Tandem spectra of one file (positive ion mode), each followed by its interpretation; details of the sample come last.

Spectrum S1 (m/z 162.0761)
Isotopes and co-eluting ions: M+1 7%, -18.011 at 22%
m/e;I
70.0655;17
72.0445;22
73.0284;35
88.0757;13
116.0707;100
Likely formula C6H11NO4 ([M+H]+, ion C6H12NO4+). Class: Carboxylic acids and derivatives. (p = 0.90). Retention 4.0 min. CE 57.
Peak assignments: 116.0707 C5H10NO2+ (loss of CH2O2); 88.0757 C4H10NO+ (loss of C2H2O3); 73.0284 C3H5O2+ (loss of C3H7NO2); 72.0445 C3H6NO+ (loss of C3H6O3); 70.0655 C4H8N+ (loss of C2H4O4)

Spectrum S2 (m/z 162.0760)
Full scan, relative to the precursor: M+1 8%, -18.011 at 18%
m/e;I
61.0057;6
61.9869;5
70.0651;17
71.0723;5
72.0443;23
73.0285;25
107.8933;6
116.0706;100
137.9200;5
Likely formula C6H11NO4 ([M+H]+, ion C6H12NO4+). Class: Carboxylic acids and derivatives. (p = 0.89). Retention 3.8 min. CE 57.
Peak assignments: 116.0706 C5H10NO2+ (loss of CH2O2); 73.0285 C3H5O2+ (loss of C3H7NO2); 72.0443 C3H6NO+ (loss of C3H6O3); 70.0651 C4H8N+ (loss of C2H4O4)

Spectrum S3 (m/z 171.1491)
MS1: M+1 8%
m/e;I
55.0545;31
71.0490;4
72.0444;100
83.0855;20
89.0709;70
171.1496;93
Likely formula C9H18N2O ([M+H]+, ion C9H19N2O+). (p = 0.90). Retention 4.0 min. CE 57.
Chance of each structure for C9H18N2O [M+H]+: 3-Cyclohexyl-1,1-dimethylurea, CN(C)C(=O)NC1CCCCC1 (28%); something else (72%)
Peak assignments: 171.1496 C9H19N2O+ precursor; 89.0709 C3H9N2O+ (loss of C6H10); 83.0855 C6H11+ (loss of C3H8N2O); 72.0444 C3H6NO+ (loss of C6H13N); 71.0490 C4H7O+ (loss of C5H12N2); 55.0545 C4H7+ (loss of C5H12N2O)

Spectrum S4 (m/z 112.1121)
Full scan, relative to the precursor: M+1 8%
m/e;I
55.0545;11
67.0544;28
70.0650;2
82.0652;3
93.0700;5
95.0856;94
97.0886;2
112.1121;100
Composition C7H14N+; not identified further. (p = 1.00). Retention 3.9 min. CE 57.
Peak assignments: 112.1121 C7H14N+ precursor; 95.0856 C7H11+ (loss of NH3); 67.0544 C5H7+ (loss of C2H7N); 55.0545 C4H7+ (loss of C3H7N)

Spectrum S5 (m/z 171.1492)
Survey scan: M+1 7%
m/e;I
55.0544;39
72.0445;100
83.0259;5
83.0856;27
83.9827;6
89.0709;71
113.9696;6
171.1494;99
Likely formula C9H18N2O ([M+H]+, ion C9H19N2O+). (p = 0.89). Retention 3.9 min. CE 57.
Chance of each structure for C9H18N2O [M+H]+: 3-Cyclohexyl-1,1-dimethylurea, CN(C)C(=O)NC1CCCCC1 (28%); something else (72%)
Peak assignments: 171.1494 C9H19N2O+ precursor; 89.0709 C3H9N2O+ (loss of C6H10); 83.0856 C6H11+ (loss of C3H8N2O); 72.0445 C3H6NO+ (loss of C6H13N); 55.0544 C4H7+ (loss of C5H12N2O)

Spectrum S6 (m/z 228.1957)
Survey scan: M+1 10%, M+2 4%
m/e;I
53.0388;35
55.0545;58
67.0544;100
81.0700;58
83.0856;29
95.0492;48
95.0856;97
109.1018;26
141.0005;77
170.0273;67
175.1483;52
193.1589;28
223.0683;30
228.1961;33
Composition C13H26NO2+; not identified further. (p = 1.00). Retention 4.0 min. CE 57.
Peak assignments: 228.1961 C13H26NO2+ precursor; 193.1589 C13H21O+ (loss of H2O + NH3); 175.1483 C13H19+ (loss of 2 H2O + NH3); 109.1018 C8H13+ (loss of C5H13NO2); 95.0856 C7H11+ (loss of C6H15NO2); 95.0492 C6H7O+ (loss of C7H19NO); 83.0856 C6H11+ (loss of C7H15NO2); 81.0700 C6H9+ (loss of C7H17NO2); 67.0544 C5H7+ (loss of C8H19NO2); 55.0545 C4H7+ (loss of C9H19NO2); 53.0388 C4H5+ (loss of C9H21NO2)

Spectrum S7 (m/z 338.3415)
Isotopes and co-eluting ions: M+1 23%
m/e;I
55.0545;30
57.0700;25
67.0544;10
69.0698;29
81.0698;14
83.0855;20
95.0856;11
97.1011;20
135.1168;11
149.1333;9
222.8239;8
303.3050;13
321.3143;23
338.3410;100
Composition C22H44NO+; not identified further. (p = 1.00). Retention 3.8 min. CE 57.
Peak assignments: 338.3410 C22H44NO+ precursor; 321.3143 C22H41O+ (loss of NH3); 303.3050 C22H39+ (loss of H2O + NH3); 149.1333 C11H17+ (loss of C11H27NO); 135.1168 C10H15+; 97.1011 C7H13+; 95.0856 C7H11+; 83.0855 C6H11+; 81.0698 C6H9+; 69.0698 C5H9+; 67.0544 C5H7+; 57.0700 C4H9+; 55.0545 C4H7+

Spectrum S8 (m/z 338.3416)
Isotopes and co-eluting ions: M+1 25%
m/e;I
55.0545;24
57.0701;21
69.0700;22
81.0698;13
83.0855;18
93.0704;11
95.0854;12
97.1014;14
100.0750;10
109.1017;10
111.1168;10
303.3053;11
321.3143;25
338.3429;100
Composition C22H44NO+; not identified further. (p = 1.00). Retention 4.0 min. CE 57.
Peak assignments: 338.3429 C22H44NO+ precursor; 321.3143 C22H41O+ (loss of NH3); 303.3053 C22H39+ (loss of H2O + NH3); 111.1168 C8H15+; 109.1017 C8H13+; 100.0750 C5H10NO+; 97.1014 C7H13+; 95.0854 C7H11+; 93.0704 C7H9+; 83.0855 C6H11+; 81.0698 C6H9+; 69.0700 C5H9+; 57.0701 C4H9+; 55.0545 C4H7+

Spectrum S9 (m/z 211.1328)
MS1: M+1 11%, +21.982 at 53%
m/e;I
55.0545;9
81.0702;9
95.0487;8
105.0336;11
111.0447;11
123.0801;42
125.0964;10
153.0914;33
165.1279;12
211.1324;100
Likely formula C12H18O3 ([M+H]+, ion C12H19O3+). (p = 0.83). Retention 4.0 min. CE 57.
Peak assignments: 211.1324 C12H19O3+ precursor; 165.1279 C11H17O+ (loss of CH2O2); 153.0914 C9H13O2+ (loss of C3H6O); 125.0964 C8H13O+ (loss of C4H6O2); 123.0801 C8H11O+ (loss of C4H8O2); 111.0447 C6H7O2+ (loss of C6H12O); 105.0336 C7H5O+ (loss of C5H14O2); 95.0487 C6H7O+ (loss of C6H12O2); 81.0702 C6H9+ (loss of C6H10O3); 55.0545 C4H7+ (loss of C8H12O3)

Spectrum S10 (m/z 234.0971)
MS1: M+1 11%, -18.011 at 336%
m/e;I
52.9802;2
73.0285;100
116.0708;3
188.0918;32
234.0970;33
Composition C9H16NO6+; not identified further. Class: Carboxylic acids and derivatives. (p = 0.99). Retention 4.0 min. CE 57.
Chance of each structure for C9H15NO6 [M+H]+: 2-[bis(2-formyloxyethyl)amino]ethyl formate, O=COCCN(CCOC=O)CCOC=O (42%); 3-[bis(2-formyloxyethyl)amino]propanoic acid, O=COCCN(CCOC=O)CCC(=O)O (5%); 3-[bis(2-carboxyethyl)amino]propanoic acid, O=C(O)CCN(CCC(=O)O)CCC(=O)O (4%); something else (49%)
Peak assignments: 234.0970 C9H16NO6+ precursor; 188.0918 C8H14NO4+ (loss of CH2O2); 73.0285 C3H5O2+ (loss of C6H11NO4)

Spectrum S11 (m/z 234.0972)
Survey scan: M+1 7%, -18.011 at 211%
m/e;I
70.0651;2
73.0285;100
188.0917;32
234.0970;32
Composition C9H16NO6+; not identified further. (p = 0.97). Retention 3.9 min. CE 57.
Peak assignments: 234.0970 C9H16NO6+ precursor; 188.0917 C8H14NO4+ (loss of CH2O2); 73.0285 C3H5O2+ (loss of C6H11NO4)

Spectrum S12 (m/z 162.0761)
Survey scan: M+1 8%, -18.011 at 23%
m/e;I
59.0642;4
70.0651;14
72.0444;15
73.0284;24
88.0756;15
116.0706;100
Likely formula C6H11NO4 ([M+H]+, ion C6H12NO4+). Class: Carboxylic acids and derivatives. (p = 0.90). Retention 3.9 min. CE 57.
Peak assignments: 116.0706 C5H10NO2+ (loss of CH2O2); 88.0756 C4H10NO+ (loss of C2H2O3); 73.0284 C3H5O2+ (loss of C3H7NO2); 72.0444 C3H6NO+ (loss of C3H6O3); 70.0651 C4H8N+ (loss of C2H4O4)

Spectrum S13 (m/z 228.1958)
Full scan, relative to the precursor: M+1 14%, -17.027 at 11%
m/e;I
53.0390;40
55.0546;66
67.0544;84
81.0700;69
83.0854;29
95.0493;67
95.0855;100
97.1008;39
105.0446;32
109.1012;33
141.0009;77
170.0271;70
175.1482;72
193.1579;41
Composition C13H26NO2+; not identified further. (p = 1.00). Retention 3.9 min. CE 57.
Peak assignments: 193.1579 C13H21O+ (loss of H2O + NH3); 175.1482 C13H19+ (loss of 2 H2O + NH3); 109.1012 C8H13+ (loss of C5H13NO2); 97.1008 C7H13+ (loss of C6H13NO2); 95.0855 C7H11+ (loss of C6H15NO2); 95.0493 C6H7O+ (loss of C7H19NO); 83.0854 C6H11+ (loss of C7H15NO2); 81.0700 C6H9+ (loss of C7H17NO2); 67.0544 C5H7+ (loss of C8H19NO2); 55.0546 C4H7+ (loss of C9H19NO2); 53.0390 C4H5+ (loss of C9H21NO2)

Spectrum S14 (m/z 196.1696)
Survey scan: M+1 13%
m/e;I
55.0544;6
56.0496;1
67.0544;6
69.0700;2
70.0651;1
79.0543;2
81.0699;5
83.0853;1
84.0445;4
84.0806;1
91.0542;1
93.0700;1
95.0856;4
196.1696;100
Likely formula C12H21NO ([M+H]+, ion C12H22NO+). (p = 0.75). Retention 4.0 min. CE 57.
Chance of each structure for C12H21NO [M+H]+: 5-[(E)-oct-1-enyl]pyrrolidin-2-one, CCCCCCC=CC1CCC(=O)N1 (16%); something else (84%)
Peak assignments: 196.1696 C12H22NO+ precursor; 95.0856 C7H11+ (loss of C5H11NO); 93.0700 C7H9+ (loss of C5H13NO); 91.0542 C7H7+ (loss of C5H15NO); 84.0806 C5H10N+ (loss of C7H12O); 84.0445 C4H6NO+ (loss of C8H16); 83.0853 C6H11+ (loss of C6H11NO); 81.0699 C6H9+ (loss of C6H13NO); 79.0543 C6H7+ (loss of C6H15NO); 70.0651 C4H8N+ (loss of C8H14O); 69.0700 C5H9+ (loss of C7H13NO); 67.0544 C5H7+ (loss of C7H15NO); 56.0496 C3H6N+ (loss of C9H16O); 55.0544 C4H7+ (loss of C8H15NO)

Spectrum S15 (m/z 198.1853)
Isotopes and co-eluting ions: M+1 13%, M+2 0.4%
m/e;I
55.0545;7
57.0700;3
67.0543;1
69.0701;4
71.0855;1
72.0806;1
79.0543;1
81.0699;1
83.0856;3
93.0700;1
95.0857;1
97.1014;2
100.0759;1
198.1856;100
Composition C12H24NO+; not identified further. (p = 1.00). Retention 4.0 min. CE 57.
Chance of each structure: Azacyclotridecan-2-one, O=C1CCCCCCCCCCCN1 as [M+H]+ (46%); 5-aminododecanoic acid, CCCCCCCC(N)CCCC(=O)O as [M+H-H2O]+ (3%); something else (51%)
Peak assignments: 198.1856 C12H24NO+ precursor; 100.0759 C5H10NO+ (loss of C7H14); 97.1014 C7H13+ (loss of C5H11NO); 95.0857 C7H11+ (loss of C5H13NO); 93.0700 C7H9+ (loss of C5H15NO); 83.0856 C6H11+ (loss of C6H13NO); 81.0699 C6H9+ (loss of C6H15NO); 79.0543 C6H7+ (loss of C6H17NO); 72.0806 C4H10N+ (loss of C8H14O); 71.0855 C5H11+ (loss of C7H13NO); 69.0701 C5H9+ (loss of C7H15NO); 67.0543 C5H7+ (loss of C7H17NO); 57.0700 C4H9+ (loss of C8H15NO); 55.0545 C4H7+ (loss of C8H17NO)

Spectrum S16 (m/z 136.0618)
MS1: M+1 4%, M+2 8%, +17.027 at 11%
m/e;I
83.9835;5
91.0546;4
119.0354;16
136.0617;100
Composition C5H6N5+; not identified further. (p = 1.00). Retention 3.8 min. CE 57.
Peak assignments: 136.0617 C5H6N5+ precursor; 119.0354 C5H3N4+ (loss of NH3)

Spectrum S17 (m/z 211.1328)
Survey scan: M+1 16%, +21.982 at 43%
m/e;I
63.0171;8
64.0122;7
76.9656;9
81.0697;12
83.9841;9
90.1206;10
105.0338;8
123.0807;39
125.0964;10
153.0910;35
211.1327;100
Composition C12H19O3+; not identified further. (p = 0.99). Retention 3.9 min. CE 57.
Peak assignments: 211.1327 C12H19O3+ precursor; 153.0910 C9H13O2+ (loss of C3H6O); 125.0964 C8H13O+ (loss of C4H6O2); 123.0807 C8H11O+ (loss of C4H8O2); 105.0338 C7H5O+ (loss of C5H14O2); 83.9841 C3O3+•; 81.0697 C6H9+ (loss of C6H10O3)

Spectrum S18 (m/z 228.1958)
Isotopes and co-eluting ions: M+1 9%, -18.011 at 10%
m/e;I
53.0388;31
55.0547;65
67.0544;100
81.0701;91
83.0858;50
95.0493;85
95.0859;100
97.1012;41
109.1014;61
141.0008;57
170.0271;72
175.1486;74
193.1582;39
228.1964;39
Composition C13H26NO2+; not identified further. (p = 0.98). Retention 3.8 min. CE 57.
Chance of each structure for C13H25NO2 [M+H]+: 12-oxotridecanamide, CC(=O)CCCCCCCCCCC(N)=O (25%); 13-oxotridecanamide, NC(=O)CCCCCCCCCCCC=O (11%); 3-oxotridecanamide, CCCCCCCCCCC(=O)CC(N)=O (4%); something else (60%)
Peak assignments: 228.1964 C13H26NO2+ precursor; 193.1582 C13H21O+ (loss of H2O + NH3); 175.1486 C13H19+ (loss of 2 H2O + NH3); 109.1014 C8H13+ (loss of C5H13NO2); 97.1012 C7H13+ (loss of C6H13NO2); 95.0859 C7H11+ (loss of C6H15NO2); 95.0493 C6H7O+ (loss of C7H19NO); 83.0858 C6H11+ (loss of C7H15NO2); 81.0701 C6H9+ (loss of C7H17NO2); 67.0544 C5H7+ (loss of C8H19NO2); 55.0547 C4H7+ (loss of C9H19NO2); 53.0388 C4H5+ (loss of C9H21NO2)

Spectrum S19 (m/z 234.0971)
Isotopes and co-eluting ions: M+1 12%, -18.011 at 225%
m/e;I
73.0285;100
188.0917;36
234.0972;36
Composition C9H16NO6+; not identified further. Class: Carboxylic acids and derivatives. (p = 0.99). Retention 3.8 min. CE 57.
Chance of each structure for C9H15NO6 [M+H]+: 2-[bis(2-formyloxyethyl)amino]ethyl formate, O=COCCN(CCOC=O)CCOC=O (42%); 3-[bis(2-formyloxyethyl)amino]propanoic acid, O=COCCN(CCOC=O)CCC(=O)O (5%); 3-[bis(2-carboxyethyl)amino]propanoic acid, O=C(O)CCN(CCC(=O)O)CCC(=O)O (4%); something else (49%)
Peak assignments: 234.0972 C9H16NO6+ precursor; 188.0917 C8H14NO4+ (loss of CH2O2); 73.0285 C3H5O2+ (loss of C6H11NO4)

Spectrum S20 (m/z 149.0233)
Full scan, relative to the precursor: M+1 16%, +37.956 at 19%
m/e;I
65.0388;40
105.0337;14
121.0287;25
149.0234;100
Composition C8H5O3+; not identified further. Possibly formed in the source. (p = 1.00). Retention 4.0 min. CE 57.
Peak assignments: 149.0234 C8H5O3+ precursor; 121.0287 C7H5O2+ (loss of CO); 105.0337 C7H5O+ (loss of CO2); 65.0388 C5H5+ (loss of C3O3)

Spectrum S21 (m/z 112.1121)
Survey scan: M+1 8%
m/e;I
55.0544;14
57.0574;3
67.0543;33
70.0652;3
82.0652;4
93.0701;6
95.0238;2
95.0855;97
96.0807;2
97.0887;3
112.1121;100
Composition C7H14N+; not identified further. (p = 1.00). Retention 4.0 min. CE 57.
Peak assignments: 112.1121 C7H14N+ precursor; 95.0855 C7H11+ (loss of NH3); 82.0652 C5H8N+ (loss of C2H6); 67.0543 C5H7+ (loss of C2H7N); 55.0544 C4H7+ (loss of C3H7N)

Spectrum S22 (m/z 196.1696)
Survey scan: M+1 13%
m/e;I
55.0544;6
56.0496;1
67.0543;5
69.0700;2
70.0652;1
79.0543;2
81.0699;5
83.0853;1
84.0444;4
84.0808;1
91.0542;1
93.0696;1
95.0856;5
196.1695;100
Likely formula C12H21NO ([M+H]+, ion C12H22NO+). (p = 0.75). Retention 3.9 min. CE 57.
Chance of each structure for C12H21NO [M+H]+: 5-[(E)-oct-1-enyl]pyrrolidin-2-one, CCCCCCC=CC1CCC(=O)N1 (17%); something else (83%)
Peak assignments: 196.1695 C12H22NO+ precursor; 95.0856 C7H11+ (loss of C5H11NO); 93.0696 C7H9+ (loss of C5H13NO); 91.0542 C7H7+ (loss of C5H15NO); 84.0808 C5H10N+ (loss of C7H12O); 84.0444 C4H6NO+ (loss of C8H16); 83.0853 C6H11+ (loss of C6H11NO); 81.0699 C6H9+ (loss of C6H13NO); 79.0543 C6H7+ (loss of C6H15NO); 70.0652 C4H8N+ (loss of C8H14O); 69.0700 C5H9+ (loss of C7H13NO); 67.0543 C5H7+ (loss of C7H15NO); 56.0496 C3H6N+ (loss of C9H16O); 55.0544 C4H7+ (loss of C8H15NO)

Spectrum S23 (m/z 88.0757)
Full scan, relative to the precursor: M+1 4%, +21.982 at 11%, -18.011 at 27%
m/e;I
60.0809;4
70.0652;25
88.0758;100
Likely formula C4H9NO ([M+H]+, ion C4H10NO+). (p = 0.96). Retention 4.0 min. CE 57.
Chance of each structure for C4H9NO [M+H]+: 2-(1-Aziridinyl)ethanol, OCCN1CC1 (6%); Isobutyramide, CC(C)C(N)=O (6%); Dimethylacetamide, CC(=O)N(C)C (3%); something else (85%)
Peak assignments: 88.0758 C4H10NO+ precursor; 70.0652 C4H8N+ (loss of H2O); 60.0809 C3H10N+ (loss of CO)

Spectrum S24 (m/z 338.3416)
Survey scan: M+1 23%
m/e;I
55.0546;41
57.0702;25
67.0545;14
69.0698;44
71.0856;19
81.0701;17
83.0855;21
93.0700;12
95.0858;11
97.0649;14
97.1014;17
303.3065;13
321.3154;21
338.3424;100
Composition C22H44NO+; not identified further. (p = 1.00). Retention 3.9 min. CE 57.
Peak assignments: 338.3424 C22H44NO+ precursor; 321.3154 C22H41O+ (loss of NH3); 97.1014 C7H13+; 97.0649 C6H9O+; 95.0858 C7H11+; 93.0700 C7H9+; 83.0855 C6H11+; 81.0701 C6H9+; 71.0856 C5H11+; 69.0698 C5H9+; 67.0545 C5H7+; 57.0702 C4H9+; 55.0546 C4H7+

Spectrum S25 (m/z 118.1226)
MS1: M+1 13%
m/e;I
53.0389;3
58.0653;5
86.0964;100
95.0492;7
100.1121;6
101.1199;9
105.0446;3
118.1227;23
Composition C6H16NO+; not identified further. (p = 1.00). Retention 3.9 min. CE 57.
Chance of each structure for C6H15NO [M+H]+: N,N-diethylethanamine oxide, CC[N+]([O-])(CC)CC (11%); something else (89%)
Peak assignments: 118.1227 C6H16NO+ precursor; 100.1121 C6H14N+ (loss of H2O); 86.0964 C5H12N+ (loss of CH4O); 58.0653 C3H8N+ (loss of C3H8O)

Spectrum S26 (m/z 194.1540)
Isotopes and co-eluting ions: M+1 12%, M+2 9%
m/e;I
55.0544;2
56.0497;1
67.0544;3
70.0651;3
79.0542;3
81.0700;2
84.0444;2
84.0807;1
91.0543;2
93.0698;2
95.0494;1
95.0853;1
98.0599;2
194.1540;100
Likely formula C12H19NO ([M+H]+, ion C12H20NO+). (p = 0.85). Retention 4.0 min. CE 57.
Chance of each structure for C12H19NO [M+H]+: 1-azatricyclo[7.3.1.05,13]tridecan-2-one, O=C1CCC2CCCC3CCCN1C32 (15%); 4-methyl-9-azatricyclo[7.3.0.03,5]dodecan-8-one, CC1C2CCC(=O)N3CCCC3CC12 (6%); C=CCC1CCCC(=O)N2CCCC12 (5%); something else (74%)
Peak assignments: 194.1540 C12H20NO+ precursor; 98.0599 C5H8NO+ (loss of C7H12); 95.0853 C7H11+ (loss of C5H9NO); 95.0494 C6H7O+ (loss of C6H13N); 93.0698 C7H9+ (loss of C5H11NO); 91.0543 C7H7+ (loss of C5H13NO); 84.0807 C5H10N+ (loss of C7H10O); 84.0444 C4H6NO+ (loss of C8H14); 81.0700 C6H9+ (loss of C6H11NO); 79.0542 C6H7+ (loss of C6H13NO); 70.0651 C4H8N+ (loss of C8H12O); 67.0544 C5H7+ (loss of C7H13NO); 56.0497 C3H6N+ (loss of C9H14O); 55.0544 C4H7+ (loss of C8H13NO)

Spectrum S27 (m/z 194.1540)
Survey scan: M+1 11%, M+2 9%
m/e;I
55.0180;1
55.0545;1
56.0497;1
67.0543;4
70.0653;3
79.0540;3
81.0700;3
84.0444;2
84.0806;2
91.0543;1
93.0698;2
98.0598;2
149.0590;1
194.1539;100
Likely formula C12H19NO ([M+H]+, ion C12H20NO+). (p = 0.86). Retention 3.8 min. CE 57.
Chance of each structure for C12H19NO [M+H]+: 1-azatricyclo[7.3.1.05,13]tridecan-2-one, O=C1CCC2CCCC3CCCN1C32 (15%); 4-methyl-9-azatricyclo[7.3.0.03,5]dodecan-8-one, CC1C2CCC(=O)N3CCCC3CC12 (6%); C=CCC1CCCC(=O)N2CCCC12 (5%); something else (74%)
Peak assignments: 194.1539 C12H20NO+ precursor; 98.0598 C5H8NO+ (loss of C7H12); 93.0698 C7H9+ (loss of C5H11NO); 91.0543 C7H7+ (loss of C5H13NO); 84.0806 C5H10N+ (loss of C7H10O); 84.0444 C4H6NO+ (loss of C8H14); 81.0700 C6H9+ (loss of C6H11NO); 79.0540 C6H7+ (loss of C6H13NO); 70.0653 C4H8N+ (loss of C8H12O); 67.0543 C5H7+ (loss of C7H13NO); 56.0497 C3H6N+ (loss of C9H14O); 55.0545 C4H7+ (loss of C8H13NO); 55.0180 C3H3O+ (loss of C9H17N)

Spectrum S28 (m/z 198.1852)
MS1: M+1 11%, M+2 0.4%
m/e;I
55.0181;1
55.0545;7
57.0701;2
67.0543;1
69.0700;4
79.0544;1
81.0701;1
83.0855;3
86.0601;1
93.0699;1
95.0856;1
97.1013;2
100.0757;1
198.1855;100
Composition C12H24NO+; not identified further. (p = 1.00). Retention 3.8 min. CE 57.
Chance of each structure: Azacyclotridecan-2-one, O=C1CCCCCCCCCCCN1 as [M+H]+ (46%); 5-aminododecanoic acid, CCCCCCCC(N)CCCC(=O)O as [M+H-H2O]+ (3%); something else (51%)
Peak assignments: 198.1855 C12H24NO+ precursor; 100.0757 C5H10NO+ (loss of C7H14); 97.1013 C7H13+ (loss of C5H11NO); 95.0856 C7H11+ (loss of C5H13NO); 93.0699 C7H9+ (loss of C5H15NO); 86.0601 C4H8NO+ (loss of C8H16); 83.0855 C6H11+ (loss of C6H13NO); 81.0701 C6H9+ (loss of C6H15NO); 79.0544 C6H7+ (loss of C6H17NO); 69.0700 C5H9+ (loss of C7H15NO); 67.0543 C5H7+ (loss of C7H17NO); 57.0701 C4H9+ (loss of C8H15NO); 55.0545 C4H7+ (loss of C8H17NO); 55.0181 C3H3O+ (loss of C9H21N)

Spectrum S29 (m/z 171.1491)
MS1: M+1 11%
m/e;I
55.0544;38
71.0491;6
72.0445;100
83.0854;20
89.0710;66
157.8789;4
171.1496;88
Likely formula C9H18N2O ([M+H]+, ion C9H19N2O+). (p = 0.89). Retention 3.9 min. CE 57.
Chance of each structure for C9H18N2O [M+H]+: 3-Cyclohexyl-1,1-dimethylurea, CN(C)C(=O)NC1CCCCC1 (28%); something else (72%)
Peak assignments: 171.1496 C9H19N2O+ precursor; 89.0710 C3H9N2O+ (loss of C6H10); 83.0854 C6H11+ (loss of C3H8N2O); 72.0445 C3H6NO+ (loss of C6H13N); 71.0491 C4H7O+ (loss of C5H12N2); 55.0544 C4H7+ (loss of C5H12N2O)

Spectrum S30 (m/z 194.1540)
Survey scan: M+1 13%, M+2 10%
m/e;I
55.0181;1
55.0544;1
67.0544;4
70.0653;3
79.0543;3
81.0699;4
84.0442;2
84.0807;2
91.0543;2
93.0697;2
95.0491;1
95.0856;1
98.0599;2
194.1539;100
Likely formula C12H19NO ([M+H]+, ion C12H20NO+). (p = 0.86). Retention 3.9 min. CE 57.
Chance of each structure for C12H19NO [M+H]+: 1-azatricyclo[7.3.1.05,13]tridecan-2-one, O=C1CCC2CCCC3CCCN1C32 (15%); 4-methyl-9-azatricyclo[7.3.0.03,5]dodecan-8-one, CC1C2CCC(=O)N3CCCC3CC12 (6%); C=CCC1CCCC(=O)N2CCCC12 (5%); something else (74%)
Peak assignments: 194.1539 C12H20NO+ precursor; 98.0599 C5H8NO+ (loss of C7H12); 95.0856 C7H11+ (loss of C5H9NO); 95.0491 C6H7O+ (loss of C6H13N); 93.0697 C7H9+ (loss of C5H11NO); 91.0543 C7H7+ (loss of C5H13NO); 84.0807 C5H10N+ (loss of C7H10O); 84.0442 C4H6NO+ (loss of C8H14); 81.0699 C6H9+ (loss of C6H11NO); 79.0543 C6H7+ (loss of C6H13NO); 70.0653 C4H8N+ (loss of C8H12O); 67.0544 C5H7+ (loss of C7H13NO); 55.0544 C4H7+ (loss of C8H13NO); 55.0181 C3H3O+ (loss of C9H17N)

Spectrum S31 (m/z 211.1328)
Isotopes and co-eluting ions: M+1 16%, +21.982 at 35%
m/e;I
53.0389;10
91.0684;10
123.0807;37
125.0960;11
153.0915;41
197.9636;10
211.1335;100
Composition C12H19O3+; not identified further. (p = 0.99). Retention 3.9 min. CE 57.
Peak assignments: 211.1335 C12H19O3+ precursor; 153.0915 C9H13O2+ (loss of C3H6O); 125.0960 C8H13O+ (loss of C4H6O2); 123.0807 C8H11O+ (loss of C4H8O2); 53.0389 C4H5+ (loss of C8H14O3)

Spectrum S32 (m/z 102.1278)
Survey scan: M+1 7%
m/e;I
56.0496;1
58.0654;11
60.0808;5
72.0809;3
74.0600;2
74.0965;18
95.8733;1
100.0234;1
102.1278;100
Composition C6H16N+; not identified further. Class: Organonitrogen compounds. (p = 1.00). Retention 3.9 min. CE 57.
Peak assignments: 102.1278 C6H16N+ precursor; 74.0965 C4H12N+ (loss of C2H4); 72.0809 C4H10N+ (loss of C2H6); 60.0808 C3H10N+ (loss of C3H6); 58.0654 C3H8N+ (loss of C3H8)

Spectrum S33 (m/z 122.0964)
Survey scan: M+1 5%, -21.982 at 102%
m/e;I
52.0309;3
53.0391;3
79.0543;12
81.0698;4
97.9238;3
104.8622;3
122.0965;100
Composition C8H12N+; not identified further. (p = 0.98). Retention 3.9 min. CE 57.
Peak assignments: 122.0965 C8H12N+ precursor; 81.0698 C6H9+ (loss of C2H3N); 79.0543 C6H7+ (loss of C2H5N); 53.0391 C4H5+ (loss of C4H7N)

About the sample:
Instrument: Thermo Q Exactive HF hybrid Orbitrap
Run type: blank
Data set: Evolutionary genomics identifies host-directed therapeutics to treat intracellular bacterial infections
